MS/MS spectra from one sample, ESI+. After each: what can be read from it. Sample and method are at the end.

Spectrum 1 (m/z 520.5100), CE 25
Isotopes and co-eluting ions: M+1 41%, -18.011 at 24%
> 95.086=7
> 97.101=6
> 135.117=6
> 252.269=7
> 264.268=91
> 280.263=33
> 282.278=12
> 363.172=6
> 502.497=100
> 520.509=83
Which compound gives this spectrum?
Fragments are those of a ceramide. Mass fits Cer 18:1;O2/16:0, C34H67NO3, as [M+H-H2O]+. Retention 445 s.
Assigned peaks: m/z 95.086 C7H11+; m/z 97.101 C7H13+; m/z 135.117 C10H15+; m/z 252.269 C17H34N+; m/z 264.268 C18H34N+; m/z 280.263 C18H34NO+; m/z 282.278 C18H36NO+; m/z 502.497 C34H64NO+ (H2O lost); m/z 520.509 C34H66NO2+ precursor

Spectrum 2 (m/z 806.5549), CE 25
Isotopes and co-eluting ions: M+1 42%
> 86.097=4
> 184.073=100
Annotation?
Composition C42H81NO11P+; not identified further. Class: Glycerophospholipids. Retention 443 s.
Assigned peaks: m/z 86.097 C5H12N+; m/z 184.073 C5H15NO4P+

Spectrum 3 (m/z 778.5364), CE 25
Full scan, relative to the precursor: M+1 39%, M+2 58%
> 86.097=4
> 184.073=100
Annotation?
Ion C44H77NO8P+, likely [M+H]+ of C44H76NO8P; structure open. Retention 444 s.
Assigned peaks: m/z 184.073 C5H15NO4P+

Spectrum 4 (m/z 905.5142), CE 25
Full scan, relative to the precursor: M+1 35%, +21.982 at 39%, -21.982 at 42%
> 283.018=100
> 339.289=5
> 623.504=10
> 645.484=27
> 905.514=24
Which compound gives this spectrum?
[M+Na]+ of PI 38:6, C47H79O13P. Retention 446 s.
Assigned peaks: m/z 283.018 C6H13NaO9P+; m/z 339.289 C21H39O3+; m/z 645.484 C34H71NaO7P+; m/z 905.514 C47H79NaO13P+ precursor

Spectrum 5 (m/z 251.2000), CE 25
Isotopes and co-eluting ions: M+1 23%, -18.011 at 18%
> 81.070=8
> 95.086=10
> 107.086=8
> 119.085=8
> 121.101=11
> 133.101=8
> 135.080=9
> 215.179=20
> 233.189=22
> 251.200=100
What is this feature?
Composition C16H27O2+; not identified further. Retention 442 s.
Assigned peaks: m/z 81.070 C6H9+; m/z 95.086 C7H11+; m/z 107.086 C8H11+; m/z 119.085 C9H11+; m/z 121.101 C9H13+; m/z 133.101 C10H13+; m/z 135.080 C9H11O+; m/z 215.179 C16H23+ (2 H2O lost); m/z 233.189 C16H25O+ (H2O lost); m/z 251.200 C16H27O2+ precursor

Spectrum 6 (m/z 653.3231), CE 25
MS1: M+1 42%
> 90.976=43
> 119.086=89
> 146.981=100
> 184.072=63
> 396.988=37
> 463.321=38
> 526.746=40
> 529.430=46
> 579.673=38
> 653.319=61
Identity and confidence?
No annotation. Retention 447 s.

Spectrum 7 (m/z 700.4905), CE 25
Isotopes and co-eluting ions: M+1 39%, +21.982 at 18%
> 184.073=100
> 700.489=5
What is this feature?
Ion C38H71NO8P+, likely [M+H]+ of C38H70NO8P; structure open. Class: Glycerophospholipids. Retention 446 s.
Assigned peaks: m/z 184.073 C5H15NO4P+; m/z 700.489 C38H71NO8P+ precursor

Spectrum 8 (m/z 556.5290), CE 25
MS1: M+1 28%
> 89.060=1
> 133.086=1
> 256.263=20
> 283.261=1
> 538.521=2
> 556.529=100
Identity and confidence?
Composition C34H70NO4+; not identified further. Retention 444 s.
Assigned peaks: m/z 256.263 C16H34NO+; m/z 538.521 C34H68NO3+ (H2O lost); m/z 556.529 C34H70NO4+ precursor

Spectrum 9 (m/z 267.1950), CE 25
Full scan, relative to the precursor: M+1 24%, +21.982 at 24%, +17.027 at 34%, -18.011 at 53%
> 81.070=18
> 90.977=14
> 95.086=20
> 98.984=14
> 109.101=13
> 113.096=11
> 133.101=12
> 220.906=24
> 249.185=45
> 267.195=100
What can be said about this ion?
Composition C16H27O3+; not identified further. Retention 437 s.
Assigned peaks: m/z 81.070 C6H9+; m/z 95.086 C7H11+; m/z 109.101 C8H13+; m/z 113.096 C7H13O+; m/z 133.101 C10H13+; m/z 249.185 C16H25O2+ (H2O lost); m/z 267.195 C16H27O3+ precursor

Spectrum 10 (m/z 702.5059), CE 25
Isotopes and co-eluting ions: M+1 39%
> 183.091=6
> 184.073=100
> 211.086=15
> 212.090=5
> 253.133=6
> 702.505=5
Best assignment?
Lipid: PC 30:2 (C38H72NO8P, [M+H]+). Retention 440 s.
Assigned peaks: m/z 184.073 C5H15NO4P+; m/z 702.505 C38H73NO8P+ precursor

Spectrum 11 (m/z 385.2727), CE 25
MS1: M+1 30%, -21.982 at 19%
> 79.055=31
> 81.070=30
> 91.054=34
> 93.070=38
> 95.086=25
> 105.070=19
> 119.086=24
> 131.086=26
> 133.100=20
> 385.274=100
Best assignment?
Composition C25H37O3+; not identified further. Retention 447 s.
Assigned peaks: m/z 79.055 C6H7+; m/z 81.070 C6H9+; m/z 91.054 C7H7+; m/z 93.070 C7H9+; m/z 95.086 C7H11+; m/z 105.070 C8H9+; m/z 119.086 C9H11+; m/z 131.086 C10H11+; m/z 133.100 C10H13+; m/z 385.274 C25H37O3+ precursor

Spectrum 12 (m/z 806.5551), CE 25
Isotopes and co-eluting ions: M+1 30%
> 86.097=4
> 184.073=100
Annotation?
Composition C42H81NO11P+; not identified further. Class: Glycerophospholipids. Retention 435 s.
Assigned peaks: m/z 184.073 C5H15NO4P+

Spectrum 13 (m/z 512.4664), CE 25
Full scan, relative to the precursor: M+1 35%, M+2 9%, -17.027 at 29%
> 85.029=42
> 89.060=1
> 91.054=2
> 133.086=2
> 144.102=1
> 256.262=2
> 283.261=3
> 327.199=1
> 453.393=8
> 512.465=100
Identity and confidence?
Level 3: CAR 24:0 | C31H61NO4 | [M+H]+. Retention 445 s.
Assigned peaks: m/z 85.029 C4H5O2+; m/z 91.054 C7H7+; m/z 453.393 C28H53O4+ (C3H9N lost); m/z 512.465 C31H62NO4+ precursor

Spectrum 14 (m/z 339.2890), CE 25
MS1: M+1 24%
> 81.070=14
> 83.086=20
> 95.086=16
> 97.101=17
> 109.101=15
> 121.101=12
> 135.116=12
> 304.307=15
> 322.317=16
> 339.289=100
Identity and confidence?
Composition C21H39O3+; not identified further. May be an in-source fragment. Retention 442 s.
Assigned peaks: m/z 81.070 C6H9+; m/z 83.086 C6H11+; m/z 95.086 C7H11+; m/z 97.101 C7H13+; m/z 109.101 C8H13+; m/z 121.101 C9H13+; m/z 135.116 C10H15+; m/z 339.289 C21H39O3+ precursor

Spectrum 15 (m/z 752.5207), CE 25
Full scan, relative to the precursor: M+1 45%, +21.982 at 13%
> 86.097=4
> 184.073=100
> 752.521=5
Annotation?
Fragments are those of a phosphatidylcholine. Mass fits PC 34:5, C42H74NO8P, as [M+H]+. Retention 448 s.
Assigned peaks: m/z 184.073 C5H15NO4P+; m/z 752.521 C42H75NO8P+ precursor

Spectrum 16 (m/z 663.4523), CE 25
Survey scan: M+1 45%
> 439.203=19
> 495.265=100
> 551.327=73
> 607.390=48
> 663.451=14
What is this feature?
Putatively Tris(2,4-di-tert-butylphenyl)phosphate (C42H63O4P, [M+H]+): CC(C)(C)c1ccc(OP(=O)(Oc2ccc(C(C)(C)C)cc2C(C)(C)C)Oc2ccc(C(C)(C)C)cc2C(C)(C)C)c(C(C)(C)C)c1. Compound class: Organic phosphoric acids and derivatives. Retention 443 s.
Assigned peaks: m/z 439.203 C26H32O4P+; m/z 495.265 C30H40O4P+; m/z 551.327 C34H48O4P+; m/z 607.390 C38H56O4P+ (C4H8 lost); m/z 663.451 C42H64O4P+ precursor

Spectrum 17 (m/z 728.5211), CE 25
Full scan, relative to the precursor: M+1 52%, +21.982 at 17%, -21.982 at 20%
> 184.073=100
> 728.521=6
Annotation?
Level 3: PC 32:3 | C40H74NO8P | [M+H]+. Retention 439 s.
Assigned peaks: m/z 184.073 C5H15NO4P+; m/z 728.521 C40H75NO8P+ precursor

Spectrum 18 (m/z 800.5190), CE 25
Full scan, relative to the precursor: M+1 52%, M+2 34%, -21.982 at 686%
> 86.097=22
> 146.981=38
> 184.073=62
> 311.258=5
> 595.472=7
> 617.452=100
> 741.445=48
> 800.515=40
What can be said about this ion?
Ion C44H76NNaO8P+, likely [M+Na]+ of C44H76NO8P; structure open. Class: Glycerophospholipids. Retention 448 s.
Assigned peaks: m/z 86.097 C5H12N+; m/z 146.981 C2H5NaO4P+; m/z 311.258 C19H35O3+; m/z 617.452 C32H67NaO7P+; m/z 800.515 C44H76NNaO8P+ precursor

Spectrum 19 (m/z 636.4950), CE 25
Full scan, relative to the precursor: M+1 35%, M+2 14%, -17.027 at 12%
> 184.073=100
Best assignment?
Ion C34H71NO7P+, likely [M+H]+ of C34H70NO7P; structure open. Class: Glycerophospholipids. Retention 445 s.
Assigned peaks: m/z 184.073 C5H15NO4P+

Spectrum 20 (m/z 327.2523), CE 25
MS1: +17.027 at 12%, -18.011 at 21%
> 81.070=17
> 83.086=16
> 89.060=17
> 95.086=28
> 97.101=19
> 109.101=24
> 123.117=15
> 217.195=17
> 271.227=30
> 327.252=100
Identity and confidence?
Composition C19H35O4+; not identified further. Retention 436 s.
Assigned peaks: m/z 81.070 C6H9+; m/z 83.086 C6H11+; m/z 95.086 C7H11+; m/z 97.101 C7H13+; m/z 109.101 C8H13+; m/z 123.117 C9H15+; m/z 217.195 C16H25+; m/z 271.227 C16H31O3+ (C3H4O lost); m/z 327.252 C19H35O4+ precursor

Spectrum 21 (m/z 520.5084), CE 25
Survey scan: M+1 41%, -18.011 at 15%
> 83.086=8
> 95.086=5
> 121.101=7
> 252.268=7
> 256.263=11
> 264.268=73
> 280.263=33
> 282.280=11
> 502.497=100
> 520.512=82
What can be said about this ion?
Lipid: Cer 18:1;O2/16:0 (C34H67NO3, [M+H-H2O]+). Retention 438 s.
Assigned peaks: m/z 83.086 C6H11+; m/z 95.086 C7H11+; m/z 121.101 C9H13+; m/z 256.263 C16H34NO+; m/z 264.268 C18H34N+; m/z 280.263 C18H34NO+; m/z 282.280 C18H36NO+; m/z 502.497 C34H64NO+ (H2O lost); m/z 520.512 C34H66NO2+ precursor

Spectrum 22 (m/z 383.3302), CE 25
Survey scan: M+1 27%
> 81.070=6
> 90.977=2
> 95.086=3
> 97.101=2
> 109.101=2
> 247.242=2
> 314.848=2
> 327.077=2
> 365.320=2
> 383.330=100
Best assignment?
Composition C27H43O+; not identified further. Retention 448 s.
Assigned peaks: m/z 81.070 C6H9+; m/z 95.086 C7H11+; m/z 97.101 C7H13+; m/z 109.101 C8H13+; m/z 247.242 C18H31+; m/z 365.320 C27H41+ (H2O lost); m/z 383.330 C27H43O+ precursor

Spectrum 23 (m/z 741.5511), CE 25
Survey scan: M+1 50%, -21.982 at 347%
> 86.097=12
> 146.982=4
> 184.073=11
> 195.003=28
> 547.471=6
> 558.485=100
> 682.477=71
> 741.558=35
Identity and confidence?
Ion C39H79N2NaO7P+, likely [M+Na]+ of C39H79N2O7P; structure open. Class: Sphingolipids. Retention 439 s.
Assigned peaks: m/z 86.097 C5H12N+; m/z 146.982 C2H5NaO4P+; m/z 195.003 C3H9NaO6P+; m/z 558.485 C34H65NNaO3+; m/z 682.477 C36H70NNaO7P+ (C3H9N lost); m/z 741.558 C39H79N2NaO7P+ precursor

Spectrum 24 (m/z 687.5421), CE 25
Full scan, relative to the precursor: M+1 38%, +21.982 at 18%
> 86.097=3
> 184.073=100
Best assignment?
Lipid: SM 33:2;O2 (C38H75N2O6P, [M+H]+). Retention 436 s.
Assigned peaks: m/z 184.073 C5H15NO4P+

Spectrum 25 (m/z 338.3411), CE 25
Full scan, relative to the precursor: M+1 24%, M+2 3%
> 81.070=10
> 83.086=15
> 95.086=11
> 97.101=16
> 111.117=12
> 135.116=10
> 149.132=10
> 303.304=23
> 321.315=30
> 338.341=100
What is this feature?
Ion C22H44NO+, likely [M+H]+ of C22H43NO; structure open. Class: Fatty Acyls. Retention 438 s.
Assigned peaks: m/z 81.070 C6H9+; m/z 83.086 C6H11+; m/z 95.086 C7H11+; m/z 97.101 C7H13+; m/z 111.117 C8H15+; m/z 135.116 C10H15+; m/z 149.132 C11H17+; m/z 321.315 C22H41O+ (NH3 lost); m/z 338.341 C22H44NO+ precursor

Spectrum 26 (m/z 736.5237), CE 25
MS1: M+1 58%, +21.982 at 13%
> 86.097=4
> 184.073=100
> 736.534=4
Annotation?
Lipid: PC O-34:6 (C42H74NO7P, [M+H]+). Retention 439 s.
Assigned peaks: m/z 184.073 C5H15NO4P+; m/z 736.534 C42H75NO7P+ precursor

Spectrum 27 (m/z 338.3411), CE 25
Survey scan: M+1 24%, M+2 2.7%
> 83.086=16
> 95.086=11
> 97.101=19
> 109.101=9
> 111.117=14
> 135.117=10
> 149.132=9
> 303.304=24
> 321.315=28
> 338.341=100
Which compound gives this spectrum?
Ion C22H44NO+, likely [M+H]+ of C22H43NO; structure open. Class: Fatty Acyls. Retention 444 s.
Assigned peaks: m/z 83.086 C6H11+; m/z 95.086 C7H11+; m/z 97.101 C7H13+; m/z 109.101 C8H13+; m/z 111.117 C8H15+; m/z 135.117 C10H15+; m/z 149.132 C11H17+; m/z 303.304 C22H39+ (H2O + NH3 lost); m/z 321.315 C22H41O+ (NH3 lost); m/z 338.341 C22H44NO+ precursor

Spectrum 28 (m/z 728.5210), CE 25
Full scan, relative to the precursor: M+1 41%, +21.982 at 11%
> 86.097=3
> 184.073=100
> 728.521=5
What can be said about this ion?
[M+H]+ of PC 32:3, C40H74NO8P. Retention 446 s.
Assigned peaks: m/z 184.073 C5H15NO4P+; m/z 728.521 C40H75NO8P+ precursor

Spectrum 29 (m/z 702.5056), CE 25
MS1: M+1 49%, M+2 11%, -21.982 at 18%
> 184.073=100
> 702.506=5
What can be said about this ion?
[M+H]+ of PC 30:2, C38H72NO8P. Retention 446 s.
Assigned peaks: m/z 184.073 C5H15NO4P+; m/z 702.506 C38H73NO8P+ precursor

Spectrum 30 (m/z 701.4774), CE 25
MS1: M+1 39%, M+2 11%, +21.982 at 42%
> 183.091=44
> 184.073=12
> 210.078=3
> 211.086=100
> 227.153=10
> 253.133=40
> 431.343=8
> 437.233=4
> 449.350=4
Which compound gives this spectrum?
Unknown. Retention 440 s.

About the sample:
Organism or sample type: Homo sapiens
Acquired on: ABI Sciex 6600 TripleTOF
Study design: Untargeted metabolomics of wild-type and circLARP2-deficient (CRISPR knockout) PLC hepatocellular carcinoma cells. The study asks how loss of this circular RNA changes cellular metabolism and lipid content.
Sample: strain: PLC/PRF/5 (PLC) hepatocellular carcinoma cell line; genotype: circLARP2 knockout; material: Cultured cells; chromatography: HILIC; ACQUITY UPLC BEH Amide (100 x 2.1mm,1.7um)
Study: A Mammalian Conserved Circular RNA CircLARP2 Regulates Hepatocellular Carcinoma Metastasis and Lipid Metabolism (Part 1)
